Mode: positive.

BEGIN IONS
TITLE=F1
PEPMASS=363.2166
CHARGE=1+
81.0702 419 C6H9+
93.0699 416 C7H9+
95.0858 437 C7H11+
105.0699 394 C8H9+
107.0856 574 C8H11+
109.0649 509 C7H9O+
109.1013 398 C8H13+
119.0857 555 C9H11+
121.0648 405 C8H9O+
121.1011 425 C9H13+
123.0805 457 C8H11O+
133.1013 416 C10H13+
145.1014 539 C11H13+
161.0965 384 C11H13O+
211.1122 468
225.1283 421
229.1226 585 C15H17O2+ loss of C6H14O3
243.1378 451 C16H19O2+ loss of C5H12O3
271.1332 396
271.1685 393 C18H23O2+ loss of C3H8O3
285.1486 420 C18H21O3+ loss of C3H10O2
285.1848 491 C19H25O2+ loss of C2H6O3
313.1433 403
313.1799 854 C20H25O3+ loss of CH6O2
331.1539 466
331.1908 545 C20H27O4+ loss of CH4O
345.2070 474 C21H29O4+ loss of H2O
363.2168 999 C21H31O5+ (precursor)
END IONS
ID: C21H31O5+; most likely C21H30O5 as [M+H]+. No structure assigned. Confidence 0.71. Retention time: 9.5 min.

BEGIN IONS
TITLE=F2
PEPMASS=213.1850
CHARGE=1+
79.0545 154 C6H7+ loss of C7H18O2
81.0701 686 C6H9+ loss of C7H16O2
83.0857 232 C6H11+ loss of C7H14O2
85.0650 237 C5H9O+ loss of C8H16O
93.0700 370 C7H9+ loss of C6H16O2
95.0856 882 C7H11+ loss of C6H14O2
97.0648 100 C6H9O+ loss of C7H16O
97.1013 162 C7H13+ loss of C6H12O2
99.0806 154 C6H11O+ loss of C7H14O
107.0857 424 C8H11+ loss of C5H14O2
109.1013 299 C8H13+ loss of C5H12O2
111.0806 235 C7H11O+ loss of C6H14O
113.0962 118 C7H13O+ loss of C6H12O
121.1013 615
123.1168 297 C9H15+ loss of C4H10O2
125.0962 159 C8H13O+ loss of C5H12O
135.1169 417 C10H15+ loss of C3H10O2
137.1326 293 C10H17+ loss of C3H8O2
139.0755 87
153.0911 126
153.1279 118 C10H17O+ loss of C3H8O
157.1014 107
163.1118 86
163.1483 131 C12H19+ loss of CH6O2
177.1639 390 C13H21+ loss of 2 H2O
181.1227 169
195.1747 149 C13H23O+ loss of H2O
213.1847 999 C13H25O2+ (precursor)
END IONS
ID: C13H25O2+; most likely C13H24O2 as [M+H]+. No structure assigned. Confidence 0.90. Retention time: 9.7 min.

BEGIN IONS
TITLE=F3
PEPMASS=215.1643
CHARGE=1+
79.0545 36 C6H7+ loss of C6H16O3
81.0701 454 C6H9+ loss of C6H14O3
83.0857 110 C6H11+ loss of C6H12O3
91.0542 37 C7H7+ loss of C5H16O3
93.0699 24 C7H9+ loss of C5H14O3
95.0856 512 C7H11+ loss of C5H12O3
97.1012 55 C7H13+ loss of C5H10O3
105.0700 70 C8H9+ loss of C4H14O3
107.0856 96 C8H11+ loss of C4H12O3
109.1014 40 C8H13+ loss of C4H10O3
119.0856 44 C9H11+ loss of C3H12O3
121.1012 50 C9H13+ loss of C3H10O3
123.0805 26
123.1169 52 C9H15+ loss of C3H8O3
137.1326 999 C10H17+ loss of C2H6O3
145.1013 23
147.1169 226 C11H15+ loss of CH8O3
155.0258 34
155.0858 34
155.1431 52 C10H19O+ loss of C2H4O2
159.1172 27
165.1277 79 C11H17O+ loss of CH6O2
169.1015 39
173.0964 28
183.1383 89 C11H19O2+ loss of CH4O
187.1119 60
197.0961 27
201.1486 411 C11H21O3+ loss of CH2
END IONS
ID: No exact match. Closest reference: 3-hydroxy-8-undecenoic acid, CCC=CCCCCC(O)CC(=O)O ([M+H]+ 201.1485), shifted by +14.0157 (+CH2). 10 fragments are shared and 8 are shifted. Likely C12H22O3, observed as [M+H]+. The formula is firmer than the structure. Retention time: 9.5 min.

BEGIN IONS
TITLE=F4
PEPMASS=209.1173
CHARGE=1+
79.0544 121 C6H7+ loss of C6H10O3
81.0701 119 C6H9+ loss of C6H8O3
83.0857 141 C6H11+ loss of C6H6O3
93.0700 366 C7H9+ loss of C5H8O3
95.0493 92 C6H7O+ loss of C6H10O2
95.0857 341 C7H11+ loss of C5H6O3
105.0699 119 C8H9+ loss of C4H8O3
107.0857 592 C8H11+ loss of C4H6O3
109.1013 215 C8H13+ loss of C4H4O3
121.0649 96 C8H9O+ loss of C4H8O2
121.1013 565 C9H13+ loss of C3H4O3
123.0807 99 C8H11O+ loss of C4H6O2
125.0962 221 C8H13O+ loss of C4H4O2
131.0856 242 C10H11+ loss of C2H6O3
133.1013 112 C10H13+ loss of C2H4O3
135.0806 681 C9H11O+ loss of C3H6O2
135.1169 410 C10H15+ loss of C2H2O3
145.1015 109 C11H13+ loss of CH2O2 + H2O
149.0963 999 C10H13O+ loss of C2H4O2
149.1326 261
151.1118 100 C10H15O+ loss of C2H2O2
153.0911 93 C9H13O2+ loss of C3H4O
153.1275 374 C10H17O+ loss of C2O2
163.1116 161 C11H15O+ loss of CH2O2
177.0913 248 C11H13O2+ loss of CH4O
177.1272 133
191.1432 141
209.1174 608 C12H17O3+ (precursor)
END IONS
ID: The ion is C12H17O3+. Confidence 1.00. Retention time: 9.5 min.

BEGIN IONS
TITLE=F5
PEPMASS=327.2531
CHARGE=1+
81.0701 667 C6H9+
85.1013 699 C6H13+
91.0543 687 C7H7+
93.0701 674 C7H9+
95.0856 905 C7H11+
98.9842 689
105.0699 419 C8H9+
107.0856 758 C8H11+
109.1013 565 C8H13+
113.0962 748 C7H13O+
119.0857 524 C9H11+
121.1012 911 C9H13+
123.0805 463 C8H11O+
133.1011 558 C10H13+ loss of C9H22O4
135.0805 686 C9H11O+ loss of C10H24O3
137.0962 509 C9H13O+ loss of C10H22O3
139.1118 420 C9H15O+ loss of C10H20O3
147.1169 562 C11H15+ loss of C8H20O4
149.0962 540 C10H13O+ loss of C9H22O3
175.1117 505 C12H15O+ loss of C7H20O3
203.1068 547
231.1747 699 C16H23O+ loss of C3H12O3
235.1320 452
249.1853 603 C16H25O2+ loss of C3H10O2
259.1697 527
277.1805 844
277.2166 999 C18H29O2+ loss of CH6O2
309.2431 439 C19H33O3+ loss of H2O
END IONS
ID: C19H35O4+; most likely C19H34O4 as [M+H]+. No structure assigned. Confidence 0.89. Retention time: 9.7 min.

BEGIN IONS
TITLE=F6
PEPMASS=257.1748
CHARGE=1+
81.0701 99 C6H9+ loss of C8H16O4
83.0857 44 C6H11+ loss of C8H14O4
91.0543 41 C7H7+ loss of C7H18O4
93.0700 41 C7H9+ loss of C7H16O4
95.0856 156 C7H11+ loss of C7H14O4
97.0649 39
97.1013 26
105.0699 70 C8H9+ loss of C6H16O4
107.0856 37
119.0856 109 C9H11+ loss of C5H14O4
121.1012 59 C9H13+ loss of C5H12O4
123.0805 81 C8H11O+ loss of C6H14O3
129.0699 27
133.1012 95 C10H13+ loss of C4H12O4
135.1169 59 C10H15+ loss of C4H10O4
137.1326 80 C10H17+ loss of C4H8O4
147.1169 70 C11H15+ loss of C3H10O4
161.1326 518 C12H17+ loss of C2H8O4
165.1276 38
171.1169 118 C13H15+ loss of CH10O4
179.1432 335 C12H19O+ loss of C2H6O3
189.1275 196 C13H17O+ loss of CH8O3
197.1538 37
199.1118 36
207.1381 191 C13H19O2+ loss of CH6O2
225.1487 151 C13H21O3+ loss of CH4O
239.1646 37
243.1593 999 C13H23O4+ loss of CH2
END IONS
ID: The ion is C14H25O4+. Confidence 1.00. Retention time: 9.7 min.

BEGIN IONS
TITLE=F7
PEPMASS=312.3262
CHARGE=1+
81.0701 36
85.0649 72 C5H9O+
85.1014 25
95.0857 45 C7H11+
107.0858 21
109.1012 31
113.0961 22
127.1119 999 C8H15O+ loss of C12H27N
155.1432 609 C10H19O+ loss of C10H23N
157.1010 21
158.1905 85 C10H24N+ loss of C10H18O
159.1170 21
186.2218 163 C12H28N+ loss of C8H14O
203.1070 26
235.1346 22
245.1539 22
263.1281 26
277.1801 33
295.1542 23
295.1904 24
312.3263 687 C20H42NO+ (precursor)
END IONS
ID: The ion is C20H42NO+. Confidence 0.99. Retention time: 9.6 min.

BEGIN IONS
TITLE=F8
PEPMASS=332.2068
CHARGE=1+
81.0701 146 C6H9+
95.0856 207 C7H11+
109.1012 166 C8H13+
121.1013 204 C9H13+
145.1014 168 C11H13+ loss of C5H17NO6
149.0963 189 C10H13O+ loss of C6H17NO5
154.1229 141 C9H16NO+ loss of C7H14O5
157.1225 301 C9H17O2+ loss of C7H13NO4
163.1120 261 C11H15O+ loss of C5H15NO5
173.0960 214 C12H13O+ loss of C4H17NO5
191.1068 807
201.1640 206 C15H21+ loss of CH9NO6
205.1225 279 C13H17O2+ loss of C3H13NO4
219.1018 437 C13H15O3+ loss of C3H15NO3
219.1746 249 C15H23O+ loss of CH7NO5
223.1330 475 C13H19O3+ loss of C3H11NO3
233.1178 161 C14H17O3+ loss of C2H13NO3
237.1850 222 C15H25O2+ loss of CH5NO4
247.1696 284
251.1280 999 C14H19O4+ loss of C2H11NO2
251.2005 193
255.1592 167 C14H23O4+ loss of C2H7NO2
265.1438 163 C15H21O4+ loss of CH9NO2
265.1799 308
283.1544 383 C15H23O5+ loss of CH7NO
283.1903 250
297.2085 151
301.1658 162 C15H25O6+ loss of CH5N
END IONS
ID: C16H30NO6+; most likely C16H26O6 as [M+NH4]+. No structure assigned. Confidence 0.98. Retention time: 9.5 min.

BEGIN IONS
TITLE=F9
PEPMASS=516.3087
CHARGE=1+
81.0701 22
86.0966 198 C5H12N+
93.0701 27
95.0857 27
104.1071 866 C5H14NO+
105.0699 21
107.0856 23
109.1011 20
123.0804 23
125.0000 68 C2H6O4P+
133.1014 23
184.0736 999 C5H15NO4P+
498.2991 81 C26H45NO6P+ loss of H2O
516.3094 169 C26H47NO7P+ (precursor)
END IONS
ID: Lipid: LPC 18:4 (C26H46NO7P, [M+H]+). Retention time: 9.6 min.

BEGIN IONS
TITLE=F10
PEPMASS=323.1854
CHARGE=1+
93.0699 402 C7H9+
95.0856 521 C7H11+
97.0649 458 C6H9O+
107.0856 415 C8H11+
109.0649 999 C7H9O+
109.1014 403 C8H13+
115.0390 449 C5H7O3+
119.0856 438 C9H11+
121.1013 363 C9H13+
123.0806 411 C8H11O+
133.1012 448 C10H13+ loss of C8H14O5
155.1068 582 C9H15O2+ loss of C9H12O3
157.1013 416 C12H13+ loss of C6H14O5
161.0963 404 C11H13O+ loss of C7H14O4
171.1168 500 C13H15+ loss of C5H12O5
185.1325 375 C14H17+ loss of C4H10O5
213.1281 464 C15H17O+ loss of C3H10O4
217.1225 382 C14H17O2+ loss of C4H10O3
231.1023 392
231.1383 584 C15H19O2+ loss of C3H8O3
231.1748 368 C16H23O+ loss of C2H4O4
245.1536 477 C16H21O2+ loss of C2H6O3
259.1330 377 C16H19O3+ loss of C2H8O2
263.1644 470 C16H23O3+ loss of C2H4O2
273.1489 468 C17H21O3+ loss of CH6O2
291.1595 697 C17H23O4+ loss of CH4O
305.1753 404 C18H25O4+ loss of H2O
323.1841 775 C18H27O5+ (precursor)
END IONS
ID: The ion is C18H27O5+. Confidence 0.99. Retention time: 9.5 min.

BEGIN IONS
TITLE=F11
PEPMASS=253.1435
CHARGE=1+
81.0702 159 C6H9+ loss of C8H12O4
93.0700 119 C7H9+ loss of C7H12O4
95.0856 233 C7H11+ loss of C7H10O4
105.0700 152 C8H9+ loss of C6H12O4
107.0856 148 C8H11+ loss of C6H10O4
109.1013 221 C8H13+ loss of C6H8O4
119.0856 346 C9H11+ loss of C5H10O4
121.1013 146 C9H13+ loss of C5H8O4
123.0806 199 C8H11O+ loss of C6H10O3
133.1012 344 C10H13+ loss of C4H8O4
135.1169 144 C10H15+ loss of C4H6O4
137.0598 258 C8H9O2+ loss of C6H12O2
137.0962 164 C9H13O+ loss of C5H8O3
147.0806 125 C10H11O+ loss of C4H10O3
147.1169 176 C11H15+ loss of C3H6O4
161.0963 266 C11H13O+ loss of C3H8O3
161.1327 201 C12H17+ loss of C2H4O4
175.1123 151 C12H15O+ loss of C2H6O3
175.1485 322 C13H19+ loss of CH2O4
179.1068 999 C11H15O2+ loss of C3H6O2
193.1225 313 C12H17O2+ loss of C2H4O2
193.1589 276
203.1431 151
221.1187 383
221.1538 867
235.1127 159
235.1693 237
253.1402 160
END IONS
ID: C14H21O4+; most likely C14H20O4 as [M+H]+. No structure assigned. Confidence 0.94. Retention time: 9.7 min.

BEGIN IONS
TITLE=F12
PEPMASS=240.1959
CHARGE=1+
79.0545 45 C6H7+ loss of C8H19NO2
81.0701 158 C6H9+ loss of C8H17NO2
83.0857 98 C6H11+ loss of C8H15NO2
93.0700 76 C7H9+ loss of C7H17NO2
95.0856 278 C7H11+ loss of C7H15NO2
97.0649 39 C6H9O+ loss of C8H17NO
97.1013 112 C7H13+ loss of C7H13NO2
100.0757 30 C5H10NO+ loss of C9H16O
107.0856 90 C8H11+ loss of C6H15NO2
109.1012 95 C8H13+ loss of C6H13NO2
110.0966 32 C7H12N+ loss of C7H14O2
111.0805 46 C7H11O+ loss of C7H15NO
111.1169 33 C8H15+ loss of C6H11NO2
114.0914 30 C6H12NO+ loss of C8H14O
121.1013 187 C9H13+ loss of C5H13NO2
124.1121 71 C8H14N+ loss of C6H12O2
135.1169 89 C10H15+ loss of C4H11NO2
138.1277 117 C9H16N+ loss of C5H10O2
152.1434 70 C10H18N+ loss of C4H8O2
166.1308 64
177.1639 198 C13H21+ loss of CH5NO2
187.1482 47 C14H19+ loss of 2 H2O + NH3
194.1904 513 C13H24N+ loss of CH2O2
195.1744 72 C13H23O+ loss of CH3NO
204.1748 52 C14H22N+ loss of 2 H2O
212.2007 71 C13H26NO+ loss of CO
222.1853 138 C14H24NO+ loss of H2O
240.1959 999 C14H26NO2+ (precursor)
END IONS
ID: The ion is C14H26NO2+. Confidence 1.00. Retention time: 9.7 min.

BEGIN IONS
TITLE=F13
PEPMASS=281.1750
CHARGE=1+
89.0599 238
90.0632 95
95.0856 43 C7H11+ loss of C9H14O4
107.0856 44 C8H11+ loss of C8H14O4
109.1013 41 C8H13+ loss of C8H12O4
119.0857 57 C9H11+ loss of C7H14O4
121.0649 40
121.1014 44 C9H13+ loss of C7H12O4
133.0861 69
133.1013 48 C10H13+ loss of C6H12O4
147.0806 51 C10H11O+ loss of C6H14O3
147.1170 50 C11H15+ loss of C5H10O4
151.0966 134 C6H15O4+ loss of C10H10
152.1001 79
161.1326 48 C12H17+ loss of C4H8O4
165.0912 137 C10H13O2+ loss of C6H12O2
165.1276 68 C11H17O+ loss of C5H8O3
189.0913 60
189.1276 66 C13H17O+ loss of C3H8O3
203.1433 62 C14H19O+ loss of C2H6O3
207.1381 418 C13H19O2+ loss of C3H6O2
221.1172 60 C13H17O3+ loss of C3H8O
221.1531 64 C14H21O2+ loss of C2H4O2
231.1382 59 C15H19O2+ loss of CH6O2
249.1488 999 C15H21O3+ loss of CH4O
263.1644 59 C16H23O3+ loss of H2O
264.2254 130
281.1750 184 C16H25O4+ (precursor)
END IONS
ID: The ion is C16H25O4+. Confidence 1.00. Retention time: 9.6 min.

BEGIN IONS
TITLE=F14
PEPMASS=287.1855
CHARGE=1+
81.0701 154 C6H9+
85.0650 107 C5H9O+
93.0701 119 C7H9+ loss of C8H18O5
95.0857 171 C7H11+ loss of C8H16O5
97.0650 141 C6H9O+ loss of C9H18O4
107.0857 148 C8H11+ loss of C7H16O5
109.1014 132 C8H13+ loss of C7H14O5
113.0598 102 C6H9O2+ loss of C9H18O3
121.1013 128 C9H13+ loss of C6H14O5
133.1013 101 C10H13+ loss of C5H14O5
135.1170 184 C10H15+ loss of C5H12O5
145.1013 149 C11H13+ loss of C4H14O5
149.0963 98 C10H13O+ loss of C5H14O4
153.1276 492 C10H17O+ loss of C5H10O4
159.1170 192 C12H15+ loss of C3H12O5
163.1118 126
177.1276 416 C12H17O+ loss of C3H10O4
187.1116 155 C13H15O+ loss of C2H12O4
195.1379 255 C12H19O2+ loss of C3H8O3
205.1225 556 C13H17O2+ loss of C2H10O3
223.1328 607 C13H19O3+ loss of C2H8O2
227.1441 160
229.1227 95
237.1490 99 C14H21O3+ loss of CH6O2
241.1432 999 C13H21O4+ loss of C2H6O
252.2042 187
255.1600 126 C14H23O4+ loss of CH4O
269.1541 139
END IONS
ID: C15H27O5+; most likely C15H26O5 as [M+H]+. No structure assigned. Confidence 0.97. Retention time: 9.6 min.

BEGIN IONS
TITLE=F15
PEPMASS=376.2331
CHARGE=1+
79.0545 43 C6H7+
81.0701 59 C6H9+
83.0494 62 C5H7O+
91.0543 139 C7H7+
95.0856 33
97.0649 124 C6H9O+
107.0857 108 C8H11+
111.0442 240 C6H7O2+
115.0755 304 C6H11O2+
121.1013 48 C9H13+
125.0599 164 C7H9O2+
129.0548 71 C6H9O3+
129.0911 34
139.0756 40 C8H11O2+
139.1118 59 C9H15O+
143.0704 116 C7H11O3+
149.0963 119 C10H13O+
157.0862 999 C8H13O3+
161.0812 86 C7H13O4+
167.0705 78 C9H11O3+
167.1068 138 C10H15O2+
185.1174 66 C10H17O3+ loss of C8H17NO4
199.1328 120 C11H19O3+ loss of C7H15NO4
277.1436 71 C16H21O4+ loss of C2H13NO3
284.2585 55
295.1545 152 C16H23O5+ loss of C2H11NO2
313.1647 110 C16H25O6+ loss of C2H9NO
327.1824 90
END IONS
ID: C18H34NO7+; most likely C18H30O7 as [M+NH4]+. No structure assigned. Confidence 0.97. Retention time: 9.6 min.

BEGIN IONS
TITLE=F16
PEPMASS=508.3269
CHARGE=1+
81.0702 80 C6H9+
93.0699 79 C7H9+
95.0492 48 C6H7O+
95.0856 84 C7H11+
97.0647 56 C6H9O+
101.0600 56 C5H9O2+
104.1071 999 C5H14NO+
105.0700 63 C8H9+
107.0857 103 C8H11+
109.0650 77 C7H9O+
109.1014 98 C8H13+
111.0805 48 C7H11O+
119.0857 94 C9H11+
121.1013 85 C9H13+
123.0806 58 C8H11O+
131.0858 55 C10H11+
132.1020 180 C6H14NO2+
133.1012 73 C10H13+
135.0804 55 C9H11O+
137.0965 57 C9H13O+
145.1013 75 C11H13+
147.0806 58 C10H11O+
147.1167 49 C11H15+
153.0913 50 C9H13O2+
159.1177 60 C12H15+
161.0958 52 C11H13O+
163.1118 55 C11H15O+
508.3285 817 C28H46NO7+ (precursor)
END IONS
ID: The ion is C28H46NO7+. Confidence 0.91. Retention time: 9.5 min.

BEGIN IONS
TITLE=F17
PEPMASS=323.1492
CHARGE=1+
81.0702 326 C6H9+
93.0700 233 C7H9+
95.0856 974 C7H11+
105.0701 245 C8H9+
107.0856 319 C8H11+
109.0648 262 C7H9O+
113.0962 869 C7H13O+
119.0856 270 C9H11+
121.1013 295 C9H13+
123.0805 266 C8H11O+
133.1012 254 C10H13+ loss of C7H10O6
145.1013 266 C11H13+ loss of C6H10O6
161.0965 262 C11H13O+ loss of C6H10O5
171.1169 290 C13H15+ loss of C4H8O6
199.0755 274
203.1066 250 C13H15O2+ loss of C4H8O4
213.1275 281 C15H17O+ loss of C2H6O5
217.0864 428 C13H13O3+ loss of C4H10O3
231.1019 777 C14H15O3+ loss of C3H8O3
231.1377 427 C15H19O2+ loss of C2H4O4
245.1540 305 C16H21O2+ loss of CH2O4
259.0966 530 C15H15O4+ loss of C2H8O2
261.1488 351 C16H21O3+ loss of CH2O3
263.1281 371 C15H19O4+ loss of C2H4O2
263.1641 325
273.1486 290
291.1228 999 C16H19O5+ loss of CH4O
291.1592 428
END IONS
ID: The ion is C17H23O6+. Confidence 1.00. Retention time: 9.6 min.

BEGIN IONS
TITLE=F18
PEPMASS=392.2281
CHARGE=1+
81.0702 51 C6H9+
83.0494 87 C5H7O+
93.0700 56 C7H9+
95.0855 79 C7H11+
97.0649 84 C6H9O+
107.0858 63 C8H11+
109.0648 52 C7H9O+
111.0442 459 C6H7O2+
115.0755 234 C6H11O2+
119.0856 53 C9H11+
125.0962 52 C8H13O+
129.0547 211 C6H9O3+
133.1013 64 C10H13+
135.0806 64 C9H11O+
143.0704 482 C7H11O3+
149.0235 89 C8H5O3+
161.0811 426 C7H13O4+
183.1021 98 C10H15O3+
191.1071 53 C12H15O2+
215.1280 999 C11H19O4+ loss of C7H15NO4
297.1489 60
315.1594 68
343.1492 68
357.1684 73
357.2028 62
361.1892 55
375.1781 194
375.2182 50
END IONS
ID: C18H34NO8+; most likely C18H30O8 as [M+NH4]+. No structure assigned. Confidence 0.98. Retention time: 9.6 min.

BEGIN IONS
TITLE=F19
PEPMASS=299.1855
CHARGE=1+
165.0912 87 C10H13O2+ loss of C6H14O3
165.1276 30
189.1275 30
193.0861 22
207.1381 243 C13H19O2+ loss of C3H8O3
249.1487 999 C15H21O3+ loss of CH6O2
281.1750 380 C16H25O4+ loss of H2O
END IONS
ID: The ion is C16H27O5+. Confidence 1.00. Retention time: 9.7 min.

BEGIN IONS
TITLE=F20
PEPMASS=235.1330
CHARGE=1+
93.0699 63 C7H9+ loss of C7H10O3
105.0699 70 C8H9+ loss of C6H10O3
107.0855 75 C8H11+ loss of C6H8O3
119.0855 107 C9H11+ loss of C5H8O3
123.0804 71 C8H11O+ loss of C6H8O2
131.0856 82 C10H11+ loss of C4H8O3
133.1013 115 C10H13+ loss of C4H6O3
135.0804 83 C9H11O+ loss of C5H8O2
143.0857 75 C11H11+ loss of C3H8O3
145.1012 113 C11H13+ loss of C3H6O3
147.0804 61 C10H11O+ loss of C4H8O2
147.1169 91 C11H15+ loss of C3H4O3
151.1118 54 C10H15O+ loss of C4H4O2
157.1013 71 C12H13+ loss of C2H6O3
161.0963 118 C11H13O+ loss of C3H6O2
161.1326 106 C12H17+ loss of C2H2O3
163.0755 724 C10H11O2+ loss of C4H8O
165.0913 54 C10H13O2+ loss of C4H6O
165.1276 169 C11H17O+ loss of C3H2O2
171.1169 240 C13H15+ loss of CH2O2 + H2O
173.1327 83 C13H17+ loss of CH2O3
175.1119 194 C12H15O+ loss of C2H4O2
189.1275 279 C13H17O+ loss of CH2O2
199.1118 125 C14H15O+ loss of 2 H2O
203.1069 83 C13H15O2+ loss of CH4O
207.1381 109 C13H19O2+ loss of CO
217.1225 516 C14H17O2+ loss of H2O
235.1330 999 C14H19O3+ (precursor)
END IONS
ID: The ion is C14H19O3+. Confidence 1.00. Retention time: 9.7 min.

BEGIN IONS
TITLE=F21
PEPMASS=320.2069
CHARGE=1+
83.0493 109 C5H7O+
83.0858 378 C6H11+
95.0857 78 C7H11+
97.0649 103 C6H9O+
101.0599 92 C5H9O2+
109.1013 89 C8H13+
111.0442 717 C6H7O2+
111.0806 390 C7H11O+
115.0755 709 C6H11O2+
119.0857 141 C9H11+
129.0547 382 C6H9O3+ loss of C9H21NO3
129.0910 135 C7H13O2+ loss of C8H17NO4
133.1013 123 C10H13+ loss of C5H17NO6
137.0962 132 C9H13O+ loss of C6H17NO5
143.0704 774 C7H11O3+ loss of C8H19NO3
143.1068 888 C8H15O2+ loss of C7H15NO4
151.1119 129 C10H15O+ loss of C5H15NO5
161.0811 999 C7H13O4+ loss of C8H17NO2
165.0912 171 C10H13O2+ loss of C5H17NO4
179.1069 237
197.1172 127
207.1017 83 C12H15O3+ loss of C3H15NO3
221.1185 83
221.1536 139 C14H21O2+ loss of CH9NO4
239.1276 135 C13H19O4+ loss of C2H11NO2
253.1437 97 C14H21O4+ loss of CH9NO2
271.1560 97
289.1651 318 C14H25O6+ loss of CH5N
END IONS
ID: C15H30NO6+; most likely C15H26O6 as [M+NH4]+. No structure assigned. Confidence 0.99. Retention time: 9.7 min.

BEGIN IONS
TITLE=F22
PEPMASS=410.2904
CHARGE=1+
79.0545 258 C6H7+
81.0702 394 C6H9+
85.0650 999 C5H9O+
91.0543 440 C7H7+
93.0700 436 C7H9+
95.0855 309 C7H11+
105.0700 407 C8H9+
107.0856 361 C8H11+
117.0699 361 C9H9+
119.0857 500 C9H11+
121.1013 300 C9H13+
129.0700 338 C10H9+
131.0857 521 C10H11+
133.1013 360 C10H13+
135.0806 340 C9H11O+
143.0859 427 C11H11+
145.1014 429 C11H13+
155.0858 270 C12H11+
157.1013 427 C12H13+
159.1170 295 C12H15+
169.1010 371 C13H13+
171.1171 421 C13H15+
183.1167 298 C14H15+
195.1192 254
197.1328 264 C15H17+
361.1646 429
375.1796 266
375.2180 270
END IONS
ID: C23H40NO5+; most likely C23H36O5 as [M+NH4]+. No structure assigned. Confidence 0.99. Retention time: 9.6 min.

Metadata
Acquired on: Q Exactive
Study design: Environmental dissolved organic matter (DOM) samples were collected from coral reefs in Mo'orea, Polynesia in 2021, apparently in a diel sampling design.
Sample metadata: run type: standard; material: DOM standard
Project: Moorea2021 Diel PearlJam Recharge
Keywords: Coral reefs, DOM
Repository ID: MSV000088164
